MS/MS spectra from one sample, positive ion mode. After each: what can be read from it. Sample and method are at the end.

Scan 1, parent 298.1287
(120.0800, 32) [C8H10N+]
(130.0648, 14) [C9H8N+]
(131.0568, 19)
(132.0809, 32) [C9H10N+]
(144.0803, 21) [C10H10N+]
(156.0807, 19) [C11H10N+]
(186.0893, 17)
(198.0903, 14) [C13H12NO+]
(216.1018, 20) [C13H14NO2+ loss of CH6O4]
(221.0594, 17)
(234.1124, 100) [C13H16NO3+ loss of CH2O2 + H2O]
(235.1156, 16)
(262.1066, 25) [C14H16NO4+ loss of 2 H2O]
(280.1176, 14) [C14H18NO5+ loss of H2O]
Result: C14H20NO6+; most likely C14H19NO6 as [M+H]+. No structure assigned. Class: Carboxylic acids and derivatives. Eluted at 0.7 min.
Ranked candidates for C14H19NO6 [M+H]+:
  0.28 O=C(O)C(Cc1ccccc1)NCC1(O)OCC(O)C1O
  0.05 O=CC(NC(Cc1ccccc1)C(=O)O)C(O)C(O)CO (in silico)
  0.03 O=C(O)C(Cc1ccccc1)N=CC(O)C(O)C(O)CO (in silico)
  0.64 other

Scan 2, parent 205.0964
(115.0539, 35) [C9H7+ loss of C2H6N2O2]
(117.0579, 22) [C8H7N+•]
(118.0648, 94) [C8H8N+ loss of C3H5NO2]
(119.0682, 11)
(130.0652, 21) [C9H8N+ indolylmethyl (quinolinium)]
(132.0806, 36) [C9H10N+ loss of C2H3NO2]
(142.0648, 28) [C10H8N+ loss of CH5NO2]
(143.0722, 54) [C10H9N+•]
(144.0797, 41) [C10H10N+ loss of CH3NO2]
(146.0598, 100) [C9H8NO+ loss of C2H5NO]
(147.0628, 13)
(159.0908, 18) [C10H11N2+ tryptophan immonium]
(170.0592, 26) [C11H8NO+ loss of H2O + NH3]
(188.0697, 18) [C11H10NO2+ loss of NH3]
Result: [M+H]+ of Tryptophan (C11H12N2O2); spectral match. NC(Cc1c[nH]c2ccccc12)C(=O)O. Compound class: Organoheterocyclic compounds > Indoles and derivatives. Eluted at 0.9 min.

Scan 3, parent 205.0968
(115.0538, 23) [C9H7+ loss of C2H6N2O2]
(117.0574, 14) [C8H7N+•]
(118.0648, 86) [C8H8N+ loss of C3H5NO2]
(119.0690, 12)
(130.0651, 13) [C9H8N+ indolylmethyl (quinolinium)]
(132.0808, 37) [C9H10N+ loss of C2H3NO2]
(142.0646, 24) [C10H8N+ loss of CH5NO2]
(143.0719, 53) [C10H9N+•]
(144.0791, 40)
(146.0594, 100) [C9H8NO+ loss of C2H5NO]
(147.0637, 7)
(159.0923, 24)
(170.0592, 28) [C11H8NO+ loss of H2O + NH3]
(188.0692, 17) [C11H10NO2+ loss of NH3]
Result: Putatively Tryptophan (C11H12N2O2, [M+H]+): NC(Cc1c[nH]c2ccccc12)C(=O)O. Compound class: Indoles and derivatives. Eluted at 1.2 min.

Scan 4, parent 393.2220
(120.0814, 32)
(150.0906, 44) [C9H12NO+]
(164.1074, 25)
(182.1171, 33) [C10H16NO2+]
(198.1112, 48) [C10H16NO3+]
(212.1284, 36) [C11H18NO3+]
(216.1229, 81) [C10H18NO4+]
(217.1313, 25)
(230.1372, 100) [C11H20NO4+]
(307.1642, 38) [C16H23N2O4+ loss of CH10O4]
(309.1790, 79) [C16H25N2O4+ loss of CH8O4]
(339.1918, 30) [C17H27N2O5+ loss of 3 H2O]
(355.1871, 31)
(357.1998, 37) [C17H29N2O6+ loss of 2 H2O]
Result: C17H33N2O8+; most likely C17H32N2O8 as [M+H]+. No structure assigned. Class: Carboxylic acids and derivatives. Eluted at 1.3 min.

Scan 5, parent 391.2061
(120.0795, 12) [C8H10N+]
(150.0902, 20) [C9H12NO+]
(164.1060, 15) [C10H14NO+]
(197.1282, 15) [C10H17N2O2+]
(212.1264, 17) [C11H18NO3+]
(216.1230, 37) [C10H18NO4+]
(230.1379, 100) [C11H20NO4+]
(231.0978, 14) [C9H15N2O5+]
(231.1389, 13)
(243.1329, 19) [C11H19N2O4+]
(307.1636, 19) [C16H23N2O4+ loss of CH8O4]
(309.1780, 38) [C16H25N2O4+ loss of CH6O4]
(355.1867, 29) [C17H27N2O6+ loss of 2 H2O]
(357.2007, 14)
Result: C17H31N2O8+; most likely C17H30N2O8 as [M+H]+. No structure assigned. Class: Carboxylic acids and derivatives. Eluted at 1.4 min.
Ranked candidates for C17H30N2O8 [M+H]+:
  0.12 CC(C)CC(NCC(=O)C(O)C(O)C(O)CO)C(=O)N1CCCC1C(=O)O (in silico)
  0.04 CCC(C)C(NCC(=O)C(O)C(O)C(O)CO)C(=O)N1CCCC1C(=O)O (in silico)
  0.84 other

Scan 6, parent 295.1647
(91.0539, 13) [C7H7+]
(103.0593, 10)
(110.0688, 13)
(119.0499, 28)
(120.0801, 19) [C8H10N+]
(121.0847, 19) [C5H13O3+]
(124.0926, 8)
(130.0833, 10)
(136.0748, 100) [C8H10NO+]
(137.0781, 11)
(144.0822, 13)
(166.0895, 17)
(211.1546, 9)
(212.1333, 9)
Result: C15H23N2O4+; most likely C15H22N2O4 as [M+H]+. No structure assigned. Class: Carboxylic acids and derivatives. Eluted at 1.6 min.

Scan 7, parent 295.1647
(91.0546, 20) [C7H7+]
(109.0787, 8)
(110.0720, 6)
(119.0491, 18) [C8H7O+]
(120.0818, 23)
(121.0609, 10) [C3H9N2O3+]
(136.0748, 100) [C8H10NO+]
(137.0795, 15)
(144.0798, 8) [C10H10N+]
(156.0766, 11)
(166.0824, 7)
(177.0992, 8)
(189.0724, 7)
(270.0605, 6)
Result: C15H23N2O4+; most likely C15H22N2O4 as [M+H]+. No structure assigned. Class: Carboxylic acids and derivatives. Eluted at 1.8 min.

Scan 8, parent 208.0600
(106.0654, 2)
(107.0468, 3)
(116.0488, 18) [C8H6N+ loss of C2H4O4]
(117.0546, 2)
(134.0600, 19) [C8H8NO+ loss of C2H2O3]
(135.0638, 3)
(144.0433, 39) [C9H6NO+ loss of CH2O2 + H2O]
(145.0480, 5)
(146.0532, 2)
(148.0385, 11) [C8H6NO2+ loss of C2H4O2]
(162.0542, 100) [C9H8NO2+ loss of CH2O2]
(163.0576, 9)
Result: C10H10NO4+; most likely C10H9NO4 as [M+H]+. No structure assigned. Class: Indoles and derivatives. Eluted at 1.9 min.
Ranked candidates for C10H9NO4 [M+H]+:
  0.14 2-(7-hydroxy-2-oxo-1,3-dihydroindol-3-yl)acetic acid, O=C(O)CC1C(=O)Nc2c(O)cccc21
  0.05 2-(6-hydroxy-2-oxo-1,3-dihydroindol-3-yl)acetic acid, O=C(O)CC1C(=O)Nc2cc(O)ccc21
  0.03 2-(5-hydroxy-2-oxo-1,3-dihydroindol-3-yl)acetic acid, O=C(O)CC1C(=O)Nc2ccc(O)cc21 (in silico)
  0.78 other

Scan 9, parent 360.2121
(102.0539, 28) [C4H8NO2+]
(113.0703, 13) [C5H9N2O+]
(118.0877, 15)
(125.1176, 11)
(129.0652, 22) [C5H9N2O2+]
(129.1023, 12) [C6H13N2O+]
(155.0792, 13)
(170.1149, 33)
(183.1112, 12) [C9H15N2O2+]
(197.1285, 43) [C10H17N2O2+]
(198.1103, 19)
(201.1204, 17)
(215.1385, 100) [C10H19N2O3+]
(216.1419, 14)
Result: Ion formula C16H30N3O6+; adduct and structure open. Eluted at 2.6 min.
Ranked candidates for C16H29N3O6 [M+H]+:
  0.06 Leu-Glu-Val, CC(C)CC(N)C(=O)NC(CCC(=O)O)C(=O)NC(C(=O)O)C(C)C
  0.04 Glu-Ile-Val, CCC(C)C(NC(=O)C(N)CCC(=O)O)C(=O)NC(C(=O)O)C(C)C
  0.90 other

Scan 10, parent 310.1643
(110.0712, 4)
(119.0486, 10) [C8H7O+]
(147.0436, 11) [C9H7O2+ coumaroyl acylium]
(175.0385, 31)
(176.0417, 4)
(181.0501, 4)
(207.0655, 22) [C11H11O4+]
(208.0656, 5)
(225.0754, 4)
(231.0638, 3)
(236.0664, 4)
(251.0911, 100) [C13H15O5+ loss of C3H9N]
(252.0950, 14)
(275.0903, 5)
Result: C16H24NO5, seen as [M]+. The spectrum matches Sinapine, COc1cc(C=CC(=O)OCC[N+](C)(C)C)cc(OC)c1O (MSI level 2). Belongs to Phenylpropanoids and polyketides > Cinnamic acids and derivatives. Eluted at 2.9 min.

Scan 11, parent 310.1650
(119.0487, 8) [C8H7O+]
(147.0438, 13) [C9H7O2+ coumaroyl acylium]
(164.0460, 4)
(175.0389, 37)
(176.0426, 3)
(207.0650, 25) [C11H11O4+]
(208.0682, 3)
(236.0662, 4)
(251.0915, 100) [C13H15O5+ loss of C3H9N]
(252.0943, 13)
Result: C16H24NO5, seen as [M]+. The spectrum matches Sinapine, COc1cc(C=CC(=O)OCC[N+](C)(C)C)cc(OC)c1O (MSI level 2). Stereochemistry is not determined. Compound class: Cinnamic acids and derivatives. Eluted at 3.0 min.

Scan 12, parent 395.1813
(116.0704, 10) [C5H10NO2+]
(120.0807, 17) [C8H10N+]
(132.0811, 11) [C9H10N+]
(144.0820, 9)
(166.0851, 9) [C9H12NO2+]
(171.0781, 9)
(189.0863, 10) [C7H13N2O4+]
(198.0905, 12) [C13H12NO+]
(201.1208, 10)
(234.1120, 100) [C13H16NO3+]
(235.1155, 10)
(252.1235, 9) [C13H18NO4+]
(341.1483, 20) [C19H21N2O4+ loss of 3 H2O]
(359.1593, 11) [C19H23N2O5+ loss of 2 H2O]
Result: C19H27N2O7+; most likely C19H26N2O7 as [M+H]+. No structure assigned. Class: Carboxylic acids and derivatives. Eluted at 3.1 min.

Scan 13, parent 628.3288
(155.0807, 27) [C7H11N2O2+]
(186.1230, 18) [C8H16N3O2+]
(187.0705, 8) [C7H11N2O4+]
(214.1174, 10) [C9H16N3O3+]
(243.1334, 16)
(245.1135, 8)
(256.1277, 10) [C11H18N3O4+]
(261.1445, 7)
(284.1224, 52) [C12H18N3O5+]
(285.1274, 11)
(318.1632, 8)
(415.2182, 100) [C18H31N4O7+]
(416.2202, 19)
(451.2139, 11) [C16H31N6O9+]
Result: C27H46N7O10+; most likely C27H45N7O10 as [M+H]+. No structure assigned. Eluted at 3.3 min.
Ranked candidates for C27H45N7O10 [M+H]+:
  0.08 CCC(C)C(NC(=O)C(CCC(=O)O)NC(=O)CNC(=O)C1CCCN1C(=O)C(NC(=O)C(N)CC(N)=O)C(C)C)C(=O)O (in silico)
  0.03 CC(C)CC(NC(=O)C(CCC(=O)O)NC(=O)CNC(=O)C1CCCN1C(=O)C(NC(=O)C(N)CC(N)=O)C(C)C)C(=O)O (in silico)
  0.89 other

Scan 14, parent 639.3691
(141.1035, 5)
(143.1148, 8)
(169.0967, 17) [C8H13N2O2+]
(195.1123, 6) [C10H15N2O2+]
(199.1829, 11)
(227.1738, 11) [C12H23N2O2+]
(245.1121, 44) [C10H17N2O5+]
(298.2147, 9) [C20H28NO+]
(310.1815, 6)
(342.1647, 100) [C15H24N3O6+]
(343.1675, 27)
(394.2290, 7) [C15H32N5O7+]
(413.2011, 11) [C18H29N4O7+]
(414.2023, 6)
Result: C30H51N6O9+; most likely C30H50N6O9 as [M+H]+. No structure assigned. Class: Polypeptides. Eluted at 3.4 min.

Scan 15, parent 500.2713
(116.0698, 27) [C5H10NO2+]
(143.1170, 10) [C7H15N2O+]
(145.0605, 15) [C5H9N2O3+]
(173.0552, 28) [C6H9N2O4+]
(215.1386, 36) [C10H19N2O3+]
(258.1441, 100) [C11H20N3O4+]
(272.1211, 17)
(286.1392, 90) [C12H20N3O5+]
(287.1413, 18)
(300.1579, 11)
(357.2104, 23) [C16H29N4O5+]
(385.2068, 22) [C17H29N4O6+]
(497.2332, 20)
(498.2381, 11)
Result: C22H38N5O8+; most likely C22H37N5O8 as [M+H]+. No structure assigned. Eluted at 3.6 min.

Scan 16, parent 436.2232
(145.0299, 17)
(146.0344, 13) [C7H4N3O+]
(203.0928, 17) [C12H13NO2+•]
(265.0852, 42) [C17H13O3+]
(290.0813, 15) [C18H12NO3+]
(291.0639, 58) [C18H11O4+]
(292.0677, 16)
(293.0768, 15) [C16H11N3O3+•]
(347.1367, 12) [C21H19N2O3+ loss of C4H11NO]
(348.1227, 100) [C21H18NO4+ loss of C4H12N2]
(349.1249, 20)
(419.1962, 53) [C25H27N2O4+ loss of NH3]
(420.1996, 13)
(436.2229, 84) [precursor]
Result: C25H30N3O4+; most likely C25H29N3O4 as [M+H]+. No structure assigned. Eluted at 3.7 min.
Ranked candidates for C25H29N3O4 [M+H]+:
  0.28 Cadabicine, O=C1C=Cc2ccc(O)c(c2)Oc2ccc(cc2)C=CC(=O)NCCCNCCCCN1
  0.08 O=C1C=Cc2ccc(cc2)Oc2cc(ccc2O)C=CC(=O)NCCCNCCCCN1 (in silico)
  0.64 other

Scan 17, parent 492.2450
(110.0702, 13) [C5H8N3+]
(120.0809, 14) [C8H10N+]
(159.0923, 20)
(159.1121, 100) [C7H15N2O2+]
(187.1067, 47) [C8H15N2O3+]
(188.0703, 100) [C11H10NO2+]
(189.0744, 14)
(201.1207, 13)
(205.0965, 64) [C11H13N2O2+]
(245.0901, 13)
(288.1543, 15) [C12H22N3O5+]
(306.1435, 51) [C15H20N3O4+]
(307.1455, 15)
(437.2348, 42)
Result: C23H34N5O7+; most likely C23H33N5O7 as [M+H]+. No structure assigned. Eluted at 3.7 min.
Ranked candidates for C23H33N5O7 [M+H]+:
  0.21 CC(C)C(NC(=O)C(N)CO)C(=O)NC(C(=O)NC(Cc1c[nH]c2ccccc12)C(=O)O)C(C)O (in silico)
  0.79 other

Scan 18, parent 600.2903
(147.0438, 100) [C9H7O2+]
(150.0909, 23) [C9H12NO+]
(180.1010, 54) [C10H14NO2+]
(198.1131, 33)
(204.1010, 78) [C12H14NO2+]
(234.1332, 30) [C10H20NO5+]
(273.1597, 44) [C16H21N2O2+]
(275.1757, 38) [C16H23N2O2+]
(400.2223, 30) [C22H30N3O4+]
(418.2303, 24) [C22H32N3O5+]
(454.2524, 24) [C22H36N3O7+]
(516.2491, 30) [C30H34N3O5+ loss of CH8O4]
(546.2571, 34) [C31H36N3O6+ loss of 3 H2O]
(600.2891, 38) [precursor]
Result: C31H42N3O9+; most likely C31H41N3O9 as [M+H]+. No structure assigned. Eluted at 4.0 min.
Ranked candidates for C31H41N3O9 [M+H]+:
  0.14 O=C(C=Cc1ccc(O)cc1)NCCCN(CCCCNCC(=O)C(O)C(O)C(O)CO)C(=O)C=Cc1ccc(O)cc1 (in silico)
  0.86 other

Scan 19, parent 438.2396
(119.0490, 9) [C8H7O+]
(147.0445, 100) [C9H7O2+ coumaroyl acylium]
(148.0473, 9)
(203.1175, 6) [C12H15N2O+]
(204.1021, 81) [C12H14NO2+]
(205.1050, 9)
(218.1165, 4)
(221.1282, 7) [C12H17N2O2+]
(274.1911, 4) [C16H24N3O+]
(275.1753, 21) [C16H23N2O2+]
(276.1773, 3)
(292.2019, 44) [C16H26N3O2+]
(293.2054, 7)
(438.2382, 8) [precursor]
Result: Putatively Dicoumaroyl Spermidine (C25H31N3O4, [M+H]+): O=C(C=Cc1ccc(O)cc1)NCCCCNCCCNC(=O)C=Cc1ccc(O)cc1. (Benzene and substituted derivatives). Eluted at 4.1 min.

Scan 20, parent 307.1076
(115.0543, 3)
(136.0750, 3)
(138.0920, 3)
(142.0644, 7) [C10H8N+]
(146.0592, 4) [C9H8NO+]
(164.0701, 2)
(167.0616, 2)
(188.0696, 2)
(233.1060, 2)
(261.1018, 100) [C17H13N2O+ loss of CH2O2]
(262.1053, 23)
(263.1111, 3)
(307.1064, 28) [precursor]
Result: C18H15N2O3+; most likely C18H14N2O3 as [M+H]+. No structure assigned. Eluted at 4.2 min.

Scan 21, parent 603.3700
(143.1176, 66) [C7H15N2O+]
(171.0760, 30) [C7H11N2O3+]
(171.1117, 100) [C8H15N2O2+]
(173.1267, 32)
(201.1248, 39) [C12H15N3+•]
(254.1488, 38) [C12H20N3O3+]
(259.0900, 22)
(272.1589, 24) [C12H22N3O4+]
(284.1604, 50) [C13H22N3O4+]
(323.1712, 52) [C15H23N4O4+]
(341.1797, 58)
(359.1913, 25) [C15H27N4O6+]
(433.2655, 22)
(454.2646, 24) [C21H36N5O6+]
Result: C27H51N6O9+; most likely C27H50N6O9 as [M+H]+. No structure assigned. Class: Carboxylic acids and derivatives. Eluted at 4.2 min.

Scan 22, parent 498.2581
(120.0808, 7)
(145.0282, 29) [C9H5O2+]
(147.0428, 10)
(177.0544, 100) [C10H9O3+]
(178.0578, 11)
(204.1019, 8)
(233.1283, 8)
(234.1122, 48) [C13H16NO3+]
(235.1155, 8)
(251.1373, 15)
(305.1855, 22) [C17H25N2O3+]
(322.2119, 42) [C17H28N3O3+]
(323.2159, 10)
(498.2595, 11) [precursor]
Result: Tentative: Di-feruloyl-spermidine (C27H35N3O6, [M+H]+), COc1cc(C=CC(=O)NCCCCNCCCNC(=O)C=Cc2ccc(O)c(OC)c2)ccc1O, or a close isomer. Belongs to Phenols. Eluted at 4.2 min.

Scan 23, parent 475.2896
(110.0704, 2)
(120.0806, 32) [C8H10N+]
(132.1005, 2)
(181.0504, 2)
(187.1432, 3)
(217.1320, 3)
(219.1475, 16) [C13H19N2O+]
(220.1481, 3)
(229.1535, 100) [C11H21N2O3+]
(230.1579, 12)
(231.1581, 2)
(245.1237, 2)
(247.1421, 3)
(376.2177, 4)
Result: C25H39N4O5+; most likely C25H38N4O5 as [M+H]+. No structure assigned. Eluted at 4.6 min.
Ranked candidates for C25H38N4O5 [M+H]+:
  0.12 CCC(C)C(NC(=O)C1CCCN1C(=O)C(Cc1ccccc1)NC(=O)C(N)C(C)C)C(=O)O (in silico)
  0.05 CC(C)CC(NC(=O)C1CCCN1C(=O)C(Cc1ccccc1)NC(=O)C(N)C(C)C)C(=O)O (in silico)
  0.83 other

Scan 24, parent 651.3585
(212.1262, 28)
(229.1556, 31) [C14H19N3+•]
(261.1582, 23) [C15H21N2O2+]
(264.1224, 45) [C14H18NO4+]
(311.1762, 43)
(339.1707, 30) [C20H23N2O3+]
(341.1856, 55) [C20H25N2O3+]
(359.1950, 100) [C20H27N2O4+]
(369.1810, 49) [C21H25N2O4+]
(387.1917, 47) [C21H27N2O5+]
(452.2520, 30)
(482.2621, 32)
(500.2722, 21) [C27H38N3O6+]
(597.3245, 23) [C32H45N4O7+ loss of 3 H2O]
Result: C32H51N4O10+; most likely C32H50N4O10 as [M+H]+. No structure assigned. Class: Carboxylic acids and derivatives. Eluted at 4.7 min.
Ranked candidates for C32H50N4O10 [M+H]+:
  0.18 CC(C)CC(NC(=O)C(Cc1ccccc1)NCC(=O)C(O)C(O)C(O)CO)C(=O)NC(CC(C)C)C(=O)N1CCCC1C(=O)O (in silico)
  0.82 other

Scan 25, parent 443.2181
(117.0331, 8) [C8H5O+]
(137.0592, 7) [C8H9O2+]
(145.0281, 44) [C9H5O2+]
(146.0314, 5)
(149.0589, 5) [C9H9O2+]
(177.0547, 100) [C10H9O3+]
(178.0574, 12)
(179.0667, 2)
(250.1432, 13) [C14H20NO3+]
(251.1461, 3)
(267.1702, 18) [C14H23N2O3+]
(268.1738, 3)
Result: Ion formula C24H31N2O6+; adduct and structure open. Class: Cinnamic acids and derivatives. Eluted at 4.9 min.

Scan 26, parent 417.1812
(107.0491, 62) [C7H7O+]
(108.0526, 6)
(130.0651, 27) [C9H8N+]
(144.0806, 4) [C10H10N+]
(146.0599, 19) [C9H8NO+]
(188.0708, 100) [C11H10NO2+]
(189.0739, 13)
(205.0967, 6) [C11H13N2O2+]
(234.0911, 21) [C16H12NO+]
(235.0939, 4)
(236.1052, 3)
(248.1073, 4)
(294.1131, 50) [C18H16NO3+]
(295.1151, 9)
Result: C25H25N2O4+; most likely C25H24N2O4 as [M+H]+. No structure assigned. Eluted at 5.0 min.

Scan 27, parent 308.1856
(119.0836, 3)
(120.0810, 2)
(123.0438, 16) [C7H7O2+]
(124.0464, 3)
(132.0556, 2)
(144.1014, 11) [C7H14NO2+]
(147.0806, 100) [C10H11O+]
(148.0832, 10)
(165.0906, 34) [C10H13O2+]
(166.0918, 5)
(167.0973, 3)
(249.1120, 27) [C14H17O4+ loss of C3H9N]
(250.1167, 7)
(308.1837, 14) [precursor]
Result: Ion formula C17H26NO4+; adduct and structure open. Eluted at 5.0 min.
Ranked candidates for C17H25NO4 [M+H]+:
  0.07 CC(C)c1ccc(C(=O)OC(CC(=O)[O-])C[N+](C)(C)C)cc1 (in silico)
  0.03 CCCc1ccc(C(=O)OC(CC(=O)[O-])C[N+](C)(C)C)cc1 (in silico)
  0.90 other

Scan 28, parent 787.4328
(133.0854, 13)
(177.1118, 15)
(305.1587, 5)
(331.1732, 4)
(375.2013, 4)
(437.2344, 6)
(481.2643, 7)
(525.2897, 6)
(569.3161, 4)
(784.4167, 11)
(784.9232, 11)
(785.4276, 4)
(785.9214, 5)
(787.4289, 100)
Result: Unassigned. Eluted at 5.2 min.

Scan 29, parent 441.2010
(117.0324, 7) [C8H5O+]
(145.0282, 41) [C9H5O2+]
(146.0305, 5)
(149.0597, 4) [C9H9O2+]
(177.0541, 100) [C10H9O3+]
(178.0576, 14)
(248.1267, 3) [C14H18NO3+]
(265.1535, 11) [C14H21N2O3+]
(360.2733, 2)
Result: C24H28N2O6, [M+H]+: Diferuloyl putrescine or an isomer (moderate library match). COc1cc(C=CC(=O)NCCCCNC(=O)C=Cc2ccc(O)c(OC)c2)ccc1O. (Phenols). Eluted at 5.3 min.

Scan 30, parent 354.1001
(123.0445, 10) [C7H7O2+]
(133.0667, 19) [C6H13OS+]
(147.0427, 11) [C9H7O2+]
(150.0907, 8) [C9H12NO+]
(152.1105, 7)
(160.0540, 7)
(161.0604, 15)
(166.0857, 10) [C9H12NO2+]
(171.0429, 7) [C11H7O2+]
(188.0457, 11) [C11H8O3+•]
(189.0543, 100) [C11H9O3+]
(190.0562, 14)
(274.1427, 90) [C16H20NO3+ loss of SO3]
(275.1465, 15)
Result: C16H20NO6S+; most likely C16H19NO6S as [M+H]+. No structure assigned. Eluted at 5.3 min.
Ranked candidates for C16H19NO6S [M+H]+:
  0.08 O=C(C=CC=Cc1ccc(O)c(OS(=O)(=O)O)c1)N1CCCCC1 (in silico)
  0.07 O=C(C=CC=Cc1ccc(OS(=O)(=O)O)c(O)c1)N1CCCCC1 (in silico)
  0.85 other

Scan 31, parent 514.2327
(107.0485, 64) [C7H7O+]
(130.0650, 100) [C9H8N+]
(144.0813, 20)
(147.0422, 49) [C7H5N3O+•]
(159.0914, 36) [C10H11N2+]
(170.0608, 20)
(222.0916, 19) [C15H12NO+]
(236.1057, 64) [C16H14NO+]
(248.1059, 38) [C17H14NO+]
(265.1296, 29) [C14H19NO4+•]
(285.1234, 76) [C16H17N2O3+]
(328.1347, 30)
(391.1653, 23) [C23H23N2O4+]
(497.2068, 18) [C30H29N2O5+ loss of NH3]
Result: Ion formula C30H32N3O5+; adduct and structure open. Class: Carboxylic acids and derivatives. Eluted at 5.5 min.

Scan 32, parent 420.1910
(120.0814, 3)
(130.0664, 6)
(144.0805, 12) [C10H10N+]
(180.1030, 4)
(261.1013, 100) [C17H13N2O+]
(262.1043, 31)
(263.1117, 3)
(289.0967, 18) [C18H13N2O2+]
(290.1004, 4)
(294.1332, 3)
(307.1086, 4)
(374.1853, 7) [C23H24N3O2+ loss of CH2O2]
(375.1872, 3)
(420.1909, 30) [precursor]
Result: C24H26N3O4+; most likely C24H25N3O4 as [M+H]+. No structure assigned. Eluted at 5.6 min.

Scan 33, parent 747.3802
(161.1302, 3)
(213.1608, 3)
(245.1527, 6) [C16H21O2+]
(259.1688, 2)
(265.1993, 2)
(319.2444, 3)
(337.2529, 7) [C24H33O+]
(338.2554, 3)
(355.2627, 100) [C24H35O2+]
(356.2658, 31)
(357.2691, 3)
(373.2729, 35) [C24H37O3+]
(374.2793, 13) [C24H38O3+•]
(375.2784, 3)
Result: Ion formula C36H59O16+; adduct and structure open. Class: Steroids and steroid derivatives. Eluted at 6.0 min.

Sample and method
Listed for the study as a whole: Homo sapiens, Rattus norvegicus
Instrument: maXis
Preparation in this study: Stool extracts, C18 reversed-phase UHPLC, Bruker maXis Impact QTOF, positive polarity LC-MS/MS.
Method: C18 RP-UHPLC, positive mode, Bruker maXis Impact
Material: stool
Data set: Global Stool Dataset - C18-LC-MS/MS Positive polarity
Keywords: Stool
